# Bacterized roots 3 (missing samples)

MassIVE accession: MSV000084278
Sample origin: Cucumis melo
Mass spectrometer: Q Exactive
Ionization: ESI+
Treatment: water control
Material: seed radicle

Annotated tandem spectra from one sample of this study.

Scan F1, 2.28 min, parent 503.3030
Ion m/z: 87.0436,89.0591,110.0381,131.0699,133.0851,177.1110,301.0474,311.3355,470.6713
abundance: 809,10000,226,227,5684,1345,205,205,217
[M+H]+ of undecaethylene glycol (C22H46O12); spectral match. OCCOCCOCCOCCOCCOCCOCCOCCOCCOCCOCCO Regioisomers cannot be ruled out by MS2. Class: Organic oxygen compounds > Organooxygen compounds.
Peak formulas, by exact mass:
m/z 87.0436 C4H7O2+
m/z 89.0591 C4H9O2+
m/z 131.0699 C6H11O3+
m/z 133.0851 C6H13O3+
m/z 177.1110 C8H17O4+

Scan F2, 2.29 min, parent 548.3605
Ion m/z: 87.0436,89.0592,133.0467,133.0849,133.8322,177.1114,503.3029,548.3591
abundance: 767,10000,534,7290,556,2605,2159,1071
Likely formula C24H50O12 ([M+NH4]+, ion C24H54NO12+). Likely class: Organooxygen compounds.
Possible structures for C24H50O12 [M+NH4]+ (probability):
CCOCCOCCOCCOCCOCCOCCOCCOCCOCCOCCOCCO (in silico): 0.13
none of these: 0.87
Peak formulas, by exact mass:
m/z 87.0436 C4H7O2+
m/z 89.0592 C4H9O2+
m/z 133.0849 C6H13O3+
m/z 177.1114 C8H17O4+
m/z 503.3029 C22H47O12+
m/z 548.3591 C24H54NO12+ (precursor)

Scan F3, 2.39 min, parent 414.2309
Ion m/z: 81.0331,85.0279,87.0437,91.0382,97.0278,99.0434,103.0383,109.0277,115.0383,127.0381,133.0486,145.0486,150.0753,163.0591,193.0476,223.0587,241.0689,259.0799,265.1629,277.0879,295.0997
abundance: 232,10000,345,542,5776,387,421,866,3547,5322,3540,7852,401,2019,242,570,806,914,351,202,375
Likely formula C17H32O10 ([M+NH4]+, ion C17H36NO10+). Likely class: Fatty Acyls.
Possible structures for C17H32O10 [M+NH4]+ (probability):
hexyl 6-O-pentopyranosylhexopyranoside, CCCCCCOC1OC(COC2OCC(O)C(O)C2O)C(O)C(O)C1O: 0.42
1-Hexanol arabinosylglucoside, CCCCCCOC1OC(COC2OC(CO)C(O)C2O)C(O)C(O)C1O: 0.09
none of these: 0.49
Peak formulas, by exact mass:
m/z 85.0279 C4H5O2+
m/z 91.0382 C3H7O3+
m/z 97.0278 C5H5O2+
m/z 103.0383 C4H7O3+
m/z 109.0277 C6H5O2+
m/z 115.0383 C5H7O3+
m/z 127.0381 C6H7O3+
m/z 133.0486 C5H9O4+
m/z 145.0486 C6H9O4+
m/z 150.0753 C5H12NO4+
m/z 163.0591 C6H11O5+
m/z 223.0587 C11H11O5+

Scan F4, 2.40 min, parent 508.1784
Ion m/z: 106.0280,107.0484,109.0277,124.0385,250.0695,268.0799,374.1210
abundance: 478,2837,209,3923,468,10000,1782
Tentative composition C24H30NO11+. Likely class: Organooxygen compounds.
Peak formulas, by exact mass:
m/z 106.0280 C6H4NO+
m/z 107.0484 C7H7O+
m/z 124.0385 C6H6NO2+
m/z 250.0695 C12H12NO5+
m/z 268.0799 C12H14NO6+
m/z 374.1210 C19H20NO7+

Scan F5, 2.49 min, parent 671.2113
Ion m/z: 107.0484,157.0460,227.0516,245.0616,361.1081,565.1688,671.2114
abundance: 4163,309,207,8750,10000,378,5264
Likely formula C28H40O17 ([M+Na]+, ion C28H40NaO17+).
Peak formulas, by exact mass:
m/z 107.0484 C7H7O+
m/z 245.0616 C8H14NaO7+
m/z 361.1081 C13H22NaO10+
m/z 671.2114 C28H40NaO17+ (precursor)

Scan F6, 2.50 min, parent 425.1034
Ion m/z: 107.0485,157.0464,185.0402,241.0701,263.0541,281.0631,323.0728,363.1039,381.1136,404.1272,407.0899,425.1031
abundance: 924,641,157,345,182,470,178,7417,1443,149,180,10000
Formula only (level 4): C17H22O11, [M+Na]+.
Peak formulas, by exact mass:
m/z 107.0485 C7H7O+
m/z 157.0464 C5H10NaO4+
m/z 241.0701 C11H13O6+
m/z 281.0631 C13H13O7+
m/z 363.1039 C16H20NaO8+
m/z 381.1136 C16H22NaO9+
m/z 425.1031 C17H22NaO11+ (precursor)

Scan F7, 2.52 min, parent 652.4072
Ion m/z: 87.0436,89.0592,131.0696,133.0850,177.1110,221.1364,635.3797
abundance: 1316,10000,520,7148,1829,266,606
C28H58O15, [M+NH4]+: HO-PEG14-OH or an isomer (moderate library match). OCCOCCOCCOCCOCCOCCOCCOCCOCCOCCOCCOCCOCCOCCO.
Peak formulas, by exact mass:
m/z 87.0436 C4H7O2+
m/z 89.0592 C4H9O2+
m/z 131.0696 C6H11O3+
m/z 133.0850 C6H13O3+
m/z 177.1110 C8H17O4+
m/z 221.1364 C10H21O5+

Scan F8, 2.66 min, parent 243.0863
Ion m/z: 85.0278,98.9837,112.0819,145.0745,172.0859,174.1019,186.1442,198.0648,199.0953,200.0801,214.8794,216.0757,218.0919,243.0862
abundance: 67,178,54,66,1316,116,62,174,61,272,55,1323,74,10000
lumichrome, Cc1cc2nc3[nH]c(=O)[nH]c(=O)c3nc2cc1C; C12H10N4O2, [M+H]+. No standard was run. Likely class: Pteridines and derivatives.
Possible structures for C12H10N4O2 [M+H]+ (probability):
lumichrome, Cc1cc2nc3[nH]c(=O)[nH]c(=O)c3nc2cc1C: 0.94
none of these: 0.06
Peak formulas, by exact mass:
m/z 85.0278 C4H5O2+
m/z 145.0745 C9H9N2+
m/z 172.0859 C10H10N3+
m/z 198.0648 C11H8N3O+
m/z 200.0801 C11H10N3O+
m/z 216.0757 C11H10N3O2+
m/z 243.0862 C12H11N4O2+ (precursor)
